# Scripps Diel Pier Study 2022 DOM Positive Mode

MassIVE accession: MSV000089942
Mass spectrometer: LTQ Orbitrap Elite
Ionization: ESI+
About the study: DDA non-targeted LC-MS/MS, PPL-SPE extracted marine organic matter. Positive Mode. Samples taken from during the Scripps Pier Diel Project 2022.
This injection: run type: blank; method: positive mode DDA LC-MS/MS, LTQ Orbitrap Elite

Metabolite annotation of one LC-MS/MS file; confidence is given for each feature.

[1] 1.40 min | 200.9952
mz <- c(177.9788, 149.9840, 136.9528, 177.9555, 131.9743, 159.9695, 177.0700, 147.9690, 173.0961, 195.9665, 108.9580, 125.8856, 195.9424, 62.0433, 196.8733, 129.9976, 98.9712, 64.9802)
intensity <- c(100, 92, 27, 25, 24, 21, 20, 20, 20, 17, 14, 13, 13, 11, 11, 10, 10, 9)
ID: Unknown.

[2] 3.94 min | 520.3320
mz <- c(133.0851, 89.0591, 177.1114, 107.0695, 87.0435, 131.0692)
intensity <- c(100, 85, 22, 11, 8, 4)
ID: Neutral formula C22H46O12 ([M+NH4]+); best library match undecaethylene glycol, SMILES OCCOCCOCCOCCOCCOCCOCCOCCOCCOCCOCCO. Belongs to Organic oxygen compounds > Organooxygen compounds.
Fragment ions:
- 87.0435 C4H7O2+
- 89.0591 C4H9O2+ (*CCOCCO)
- 131.0692 C6H11O3+
- 133.0851 C6H13O3+ (*CCOCCOCCO)
- 177.1114 C8H17O4+ (*CCOCCOCCOCCO)

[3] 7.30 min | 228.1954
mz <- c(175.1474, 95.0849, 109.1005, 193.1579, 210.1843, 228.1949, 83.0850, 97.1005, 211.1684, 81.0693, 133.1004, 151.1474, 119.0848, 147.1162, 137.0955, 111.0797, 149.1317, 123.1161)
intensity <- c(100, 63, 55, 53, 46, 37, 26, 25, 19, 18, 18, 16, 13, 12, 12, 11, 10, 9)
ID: The ion is C13H26NO2+. Class: Fatty Acyls. Confidence 1.00.
Fragment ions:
- 81.0693 C6H9+
- 83.0850 C6H11+
- 95.0849 C7H11+
- 97.1005 C7H13+
- 109.1005 C8H13+
- 111.0797 C7H11O+
- 119.0848 C9H11+
- 123.1161 C9H15+
- 133.1004 C10H13+ loss of C3H13NO2
- 147.1162 C11H15+ loss of C2H11NO2
- 149.1317 C11H17+ loss of C2H9NO2
- 151.1474 C11H19+ loss of C2H7NO2
- 175.1474 C13H19+ loss of 2 H2O + NH3
- 193.1579 C13H21O+ loss of H2O + NH3
- 210.1843 C13H24NO+ loss of H2O
- 211.1684 C13H23O2+ loss of NH3
- 228.1949 C13H26NO2+ precursor

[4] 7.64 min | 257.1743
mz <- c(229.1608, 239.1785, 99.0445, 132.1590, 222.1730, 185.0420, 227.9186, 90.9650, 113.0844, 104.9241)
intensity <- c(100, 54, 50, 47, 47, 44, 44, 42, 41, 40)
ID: Unassigned.

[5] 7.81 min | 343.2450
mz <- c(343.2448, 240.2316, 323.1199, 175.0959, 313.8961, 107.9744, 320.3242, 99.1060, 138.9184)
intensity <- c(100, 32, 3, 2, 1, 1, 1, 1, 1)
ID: Unknown.

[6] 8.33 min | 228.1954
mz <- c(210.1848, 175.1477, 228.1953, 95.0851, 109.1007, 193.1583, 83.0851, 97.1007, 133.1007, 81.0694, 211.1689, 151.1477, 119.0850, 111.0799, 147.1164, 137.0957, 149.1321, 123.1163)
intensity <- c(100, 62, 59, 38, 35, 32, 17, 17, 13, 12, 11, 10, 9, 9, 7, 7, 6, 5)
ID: The ion is C13H26NO2+. Class: Fatty Acyls. Confidence 1.00.
Fragment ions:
- 81.0694 C6H9+
- 83.0851 C6H11+
- 95.0851 C7H11+
- 97.1007 C7H13+
- 109.1007 C8H13+
- 111.0799 C7H11O+
- 119.0850 C9H11+
- 123.1163 C9H15+
- 133.1007 C10H13+ loss of C3H13NO2
- 147.1164 C11H15+ loss of C2H11NO2
- 149.1321 C11H17+ loss of C2H9NO2
- 151.1477 C11H19+ loss of C2H7NO2
- 175.1477 C13H19+ loss of 2 H2O + NH3
- 193.1583 C13H21O+ loss of H2O + NH3
- 210.1848 C13H24NO+ loss of H2O
- 211.1689 C13H23O2+ loss of NH3
- 228.1953 C13H26NO2+ precursor

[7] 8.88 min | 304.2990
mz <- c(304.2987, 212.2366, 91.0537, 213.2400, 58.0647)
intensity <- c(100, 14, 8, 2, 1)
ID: Benzododecinium, CCCCCCCCCCCC[N+](C)(C)Cc1ccccc1 or a close isomer (C21H38N, [M]+). Class: Benzene and substituted derivatives. Confidence 0.97.
Fragment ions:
- 58.0647 C3H8N+
- 91.0537 C7H7+
- 212.2366 C14H30N+ loss of C7H8
- 304.2987 C21H38N+ precursor
Structure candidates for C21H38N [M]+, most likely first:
- Benzododecinium, CCCCCCCCCCCC[N+](C)(C)Cc1ccccc1, p=0.97
- other, p=0.03

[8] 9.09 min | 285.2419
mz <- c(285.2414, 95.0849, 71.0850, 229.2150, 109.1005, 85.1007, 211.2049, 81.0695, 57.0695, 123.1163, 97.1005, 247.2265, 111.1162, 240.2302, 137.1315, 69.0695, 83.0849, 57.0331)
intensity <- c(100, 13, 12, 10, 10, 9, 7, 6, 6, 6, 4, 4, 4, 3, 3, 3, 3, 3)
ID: The ion is C17H33O3+. Confidence 1.00.
Fragment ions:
- 57.0331 C3H5O+
- 57.0695 C4H9+
- 69.0695 C5H9+
- 71.0850 C5H11+
- 81.0695 C6H9+
- 83.0849 C6H11+
- 85.1007 C6H13+
- 95.0849 C7H11+
- 97.1005 C7H13+
- 109.1005 C8H13+
- 111.1162 C8H15+
- 123.1163 C9H15+
- 137.1315 C10H17+
- 211.2049 C14H27O+ loss of C3H6O2
- 229.2150 C14H29O2+ loss of C3H4O
- 285.2414 C17H33O3+ precursor
